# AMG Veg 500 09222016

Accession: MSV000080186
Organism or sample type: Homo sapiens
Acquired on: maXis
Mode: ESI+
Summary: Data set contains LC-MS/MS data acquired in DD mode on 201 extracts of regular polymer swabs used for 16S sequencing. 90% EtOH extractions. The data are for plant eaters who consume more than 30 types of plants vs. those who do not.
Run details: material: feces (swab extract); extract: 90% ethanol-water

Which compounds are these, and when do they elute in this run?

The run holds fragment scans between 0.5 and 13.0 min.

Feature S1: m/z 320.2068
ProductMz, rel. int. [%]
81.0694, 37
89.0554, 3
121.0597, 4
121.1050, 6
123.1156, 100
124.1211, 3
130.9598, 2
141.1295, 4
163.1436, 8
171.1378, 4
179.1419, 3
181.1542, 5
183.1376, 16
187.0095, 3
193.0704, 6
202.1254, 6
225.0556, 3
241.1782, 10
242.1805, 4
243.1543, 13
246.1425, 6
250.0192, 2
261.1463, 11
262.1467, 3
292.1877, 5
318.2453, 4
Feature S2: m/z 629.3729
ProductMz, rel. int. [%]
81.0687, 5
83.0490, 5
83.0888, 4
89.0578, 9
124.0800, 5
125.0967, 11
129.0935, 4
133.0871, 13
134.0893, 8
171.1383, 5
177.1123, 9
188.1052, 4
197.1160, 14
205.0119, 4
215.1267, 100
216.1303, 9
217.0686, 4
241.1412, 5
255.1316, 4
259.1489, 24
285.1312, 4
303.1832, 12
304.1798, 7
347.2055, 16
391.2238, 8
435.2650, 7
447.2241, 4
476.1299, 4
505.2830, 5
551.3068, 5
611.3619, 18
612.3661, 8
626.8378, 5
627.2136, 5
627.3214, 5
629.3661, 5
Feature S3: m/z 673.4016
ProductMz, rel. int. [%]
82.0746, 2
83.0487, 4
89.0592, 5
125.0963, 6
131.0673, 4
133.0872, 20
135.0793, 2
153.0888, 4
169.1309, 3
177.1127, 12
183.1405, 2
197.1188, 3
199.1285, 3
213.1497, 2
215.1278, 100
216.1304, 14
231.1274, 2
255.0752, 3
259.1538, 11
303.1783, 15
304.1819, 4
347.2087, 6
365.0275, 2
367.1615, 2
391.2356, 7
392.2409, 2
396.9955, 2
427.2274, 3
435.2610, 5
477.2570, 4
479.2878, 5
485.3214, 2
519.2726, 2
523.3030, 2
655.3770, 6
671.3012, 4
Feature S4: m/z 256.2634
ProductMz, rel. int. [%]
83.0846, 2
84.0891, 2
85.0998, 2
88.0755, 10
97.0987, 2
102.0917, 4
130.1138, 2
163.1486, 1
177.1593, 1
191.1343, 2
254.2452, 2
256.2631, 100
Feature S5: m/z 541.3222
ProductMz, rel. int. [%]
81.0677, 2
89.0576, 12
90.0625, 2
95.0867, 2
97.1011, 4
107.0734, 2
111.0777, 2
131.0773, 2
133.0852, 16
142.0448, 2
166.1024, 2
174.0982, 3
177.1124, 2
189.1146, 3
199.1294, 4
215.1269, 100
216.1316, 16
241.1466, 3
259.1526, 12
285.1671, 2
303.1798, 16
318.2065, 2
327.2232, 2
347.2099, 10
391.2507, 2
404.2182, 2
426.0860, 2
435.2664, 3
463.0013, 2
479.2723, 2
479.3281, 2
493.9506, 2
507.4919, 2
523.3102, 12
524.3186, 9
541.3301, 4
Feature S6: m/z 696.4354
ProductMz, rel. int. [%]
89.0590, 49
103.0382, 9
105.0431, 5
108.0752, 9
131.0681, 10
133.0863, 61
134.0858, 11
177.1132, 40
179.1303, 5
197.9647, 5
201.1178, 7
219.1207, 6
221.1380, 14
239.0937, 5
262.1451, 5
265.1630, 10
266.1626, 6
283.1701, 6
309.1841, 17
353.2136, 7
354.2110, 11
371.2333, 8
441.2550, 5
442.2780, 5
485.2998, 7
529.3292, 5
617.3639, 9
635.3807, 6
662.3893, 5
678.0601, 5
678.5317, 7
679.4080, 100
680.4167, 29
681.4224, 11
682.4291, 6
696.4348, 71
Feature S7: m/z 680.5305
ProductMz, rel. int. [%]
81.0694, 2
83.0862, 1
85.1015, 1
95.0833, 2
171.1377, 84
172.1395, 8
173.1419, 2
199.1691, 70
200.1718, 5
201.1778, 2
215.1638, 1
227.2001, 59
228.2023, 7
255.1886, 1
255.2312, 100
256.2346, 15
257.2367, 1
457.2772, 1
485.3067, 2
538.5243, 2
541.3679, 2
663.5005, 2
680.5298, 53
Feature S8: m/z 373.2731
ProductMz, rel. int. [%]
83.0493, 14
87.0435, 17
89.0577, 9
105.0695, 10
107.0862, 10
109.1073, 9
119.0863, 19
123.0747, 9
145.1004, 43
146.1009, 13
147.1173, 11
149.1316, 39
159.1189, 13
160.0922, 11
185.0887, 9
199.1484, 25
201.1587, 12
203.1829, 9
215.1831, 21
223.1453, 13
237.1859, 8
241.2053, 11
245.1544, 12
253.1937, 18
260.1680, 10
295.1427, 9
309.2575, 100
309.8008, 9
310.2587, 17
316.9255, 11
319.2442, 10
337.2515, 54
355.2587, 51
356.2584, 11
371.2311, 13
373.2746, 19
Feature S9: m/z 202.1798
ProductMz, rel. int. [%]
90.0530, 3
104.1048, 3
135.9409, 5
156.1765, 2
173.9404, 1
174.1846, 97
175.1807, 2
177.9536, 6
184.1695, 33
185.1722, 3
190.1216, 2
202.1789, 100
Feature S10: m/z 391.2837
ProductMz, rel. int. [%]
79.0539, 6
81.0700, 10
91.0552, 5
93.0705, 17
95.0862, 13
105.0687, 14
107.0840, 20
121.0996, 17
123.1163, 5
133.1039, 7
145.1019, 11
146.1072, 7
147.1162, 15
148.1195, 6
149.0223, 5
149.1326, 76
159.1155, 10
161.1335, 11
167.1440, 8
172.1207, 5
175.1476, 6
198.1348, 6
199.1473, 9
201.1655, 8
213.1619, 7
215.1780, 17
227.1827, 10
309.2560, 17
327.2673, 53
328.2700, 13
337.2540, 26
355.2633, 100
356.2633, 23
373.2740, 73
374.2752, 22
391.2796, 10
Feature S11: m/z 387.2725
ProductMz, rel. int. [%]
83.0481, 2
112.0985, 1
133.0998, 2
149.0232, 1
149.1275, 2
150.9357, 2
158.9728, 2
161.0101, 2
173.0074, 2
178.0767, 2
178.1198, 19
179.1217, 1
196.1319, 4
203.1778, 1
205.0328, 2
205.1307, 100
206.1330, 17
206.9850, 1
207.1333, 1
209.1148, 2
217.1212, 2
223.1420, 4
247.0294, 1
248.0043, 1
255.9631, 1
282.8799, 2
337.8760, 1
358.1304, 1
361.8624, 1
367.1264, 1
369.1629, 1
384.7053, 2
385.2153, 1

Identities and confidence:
S1 (320.2068): Likely formula C15H26O6 ([M+NH4]+, ion C15H30NO6+). Observed at 3.31 min.
Peak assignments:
  81.0694 = C6H9+
  123.1156 = C9H15+ (C6H15NO6 lost)
  171.1378 = C10H19O2+ (C5H11NO4 lost)
  183.1376 = C11H19O2+ (C4H11NO4 lost)
  193.0704 = C7H13O6+ (C8H17N lost)
  241.1782 = C14H25O3+ (CH5NO3 lost)
S2 (629.3729): Likely formula C29H56O14 ([M+H]+, ion C29H57O14+). Observed at 2.73 min.
Ranked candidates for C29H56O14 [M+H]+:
  O=C(O)CCCCCCCC(=O)OCCOCCOCCOCCOCCOCCOCCOCCOCCOCCO (in silico), p=0.20
  something else, p=0.80
Peak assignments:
  81.0687 = C6H9+
  83.0490 = C5H7O+
  171.1383 = C10H19O2+
  177.1123 = C8H17O4+
  197.1160 = C11H17O3+
  215.1267 = C11H19O4+
  241.1412 = C13H21O4+
  285.1312 = C14H21O6+
  347.2055 = C17H31O7+
  505.2830 = C21H45O13+ (C8H12O lost)
  551.3068 = C26H47O12+ (C3H10O2 lost)
  611.3619 = C29H55O13+ (H2O lost)
  629.3661 = C29H57O14+ precursor
S3 (673.4016): Composition C31H61O15+; not identified further. Another ion of the same compound would help confirm this. Observed at 2.73 min.
Peak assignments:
  89.0592 = C4H9O2+
  125.0963 = C8H13O+
  215.1278 = C11H19O4+
  259.1538 = C13H23O5+
  303.1783 = C15H27O6+
S4 (256.2634): Likely formula C16H33NO ([M+H]+, ion C16H34NO+). Observed at 5.70 min.
Ranked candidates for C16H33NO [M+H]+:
  Palmitamide, CCCCCCCCCCCCCCCC(N)=O, p=0.33
  something else, p=0.67
Peak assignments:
  83.0846 = C6H11+ (C10H23NO lost)
  88.0755 = C4H10NO+ (C12H24 lost)
  102.0917 = C5H12NO+ (C11H22 lost)
  256.2631 = C16H34NO+ precursor
S5 (541.3222): Likely formula C25H48O12 ([M+H]+, ion C25H49O12+). Observed at 2.69 min.
Ranked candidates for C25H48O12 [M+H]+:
  O=C(O)CCCCCCCC(=O)OCCOCCOCCOCCOCCOCCOCCOCCO (in silico), p=0.19
  something else, p=0.81
Peak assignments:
  97.1011 = C7H13+
  133.0852 = C6H13O3+
  215.1269 = C11H19O4+
  259.1526 = C13H23O5+
  303.1798 = C15H27O6+
  523.3102 = C25H47O11+ (H2O lost)
S6 (696.4354): Composition C30H66NO16+; not identified further. Class: Organooxygen compounds. Observed at 2.10 min.
Peak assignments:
  89.0590 = C4H9O2+
  103.0382 = C4H7O3+
  133.0863 = C6H13O3+
  177.1132 = C11H15NO+•
  219.1207 = C10H19O5+
  221.1380 = C10H21O5+
  265.1630 = C12H25O6+
  309.1841 = C21H25O2+
  353.2136 = C16H33O8+
  354.2110 = C15H32NO8+
  635.3807 = C28H59O15+ (C2H7NO lost)
  662.3893 = C29H60NO15+ (CH6O lost)
  679.4080 = C30H63O16+ (NH3 lost)
  696.4348 = C30H66NO16+ precursor
S7 (680.5305): Likely formula C36H70O10 ([M+NH4]+, ion C36H74NO10+). Class: Fatty Acyls. Observed at 6.96 min.
Ranked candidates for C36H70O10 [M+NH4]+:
  CCCCCCCCCCCC(=O)OCCOCCOCCOCCOCCOCCOCCOC(=O)CCCCCCCCC, p=0.50
  CCCCCCCCCCCCCC(=O)OCCOCCOCCOCCOCCOCCOCCOC(=O)CCCCCCC (in silico), p=0.06
  something else, p=0.44
Peak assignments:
  171.1377 = C10H19O2+
  199.1691 = C12H23O2+
  227.2001 = C14H27O2+
  255.2312 = C16H31O2+
S8 (373.2731): Composition C24H37O3+; not identified further. Class: Steroids and steroid derivatives. Observed at 3.44 min.
Peak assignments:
  83.0493 = C5H7O+
  87.0435 = C4H7O2+
  105.0695 = C8H9+
  145.1004 = C11H13+
  147.1173 = C11H15+
  149.1316 = C11H17+
  199.1484 = C15H19+ (C9H18O3 lost)
  253.1937 = C19H25+ (C5H12O3 lost)
  309.2575 = C23H33+ (CH2O2 + H2O lost)
  337.2515 = C24H33O+ (2 H2O lost)
  373.2746 = C24H37O3+ precursor
S9 (202.1798): Likely formula C11H23NO2 ([M+H]+, ion C11H24NO2+). Observed at 3.04 min.
Ranked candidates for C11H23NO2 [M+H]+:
  CCCCCCCCN(C=O)CCO (in silico), p=0.18
  something else, p=0.82
Peak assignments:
  174.1846 = C10H24NO+ (CO lost)
  184.1695 = C11H22NO+ (H2O lost)
  202.1789 = C11H24NO2+ precursor
S10 (391.2837): Composition C24H39O4+; not identified further. Class: Steroids and steroid derivatives. Observed at 3.41 min.
Peak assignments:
  79.0539 = C6H7+
  81.0700 = C6H9+
  93.0705 = C7H9+
  105.0687 = C8H9+
  123.1163 = C9H15+
  147.1162 = C11H15+
  149.0223 = C8H5O3+
  149.1326 = C11H17+
  159.1155 = C12H15+
  175.1476 = C13H19+
  199.1473 = C15H19+ (C9H20O4 lost)
  213.1619 = C16H21+ (C8H18O4 lost)
  215.1780 = C16H23+ (C8H16O4 lost)
  309.2560 = C23H33+ (CH6O4 lost)
  327.2673 = C23H35O+ (CH2O2 + H2O lost)
  355.2633 = C24H35O2+ (2 H2O lost)
  373.2740 = C24H37O3+ (H2O lost)
  391.2796 = C24H39O4+ precursor
S11 (387.2725): Composition C20H36N4NaO2+; not identified further. Observed at 1.13 min.
Peak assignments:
  178.1198 = C9H17NNaO+
  205.1307 = C10H18N2NaO+ (C10H18N2O lost)
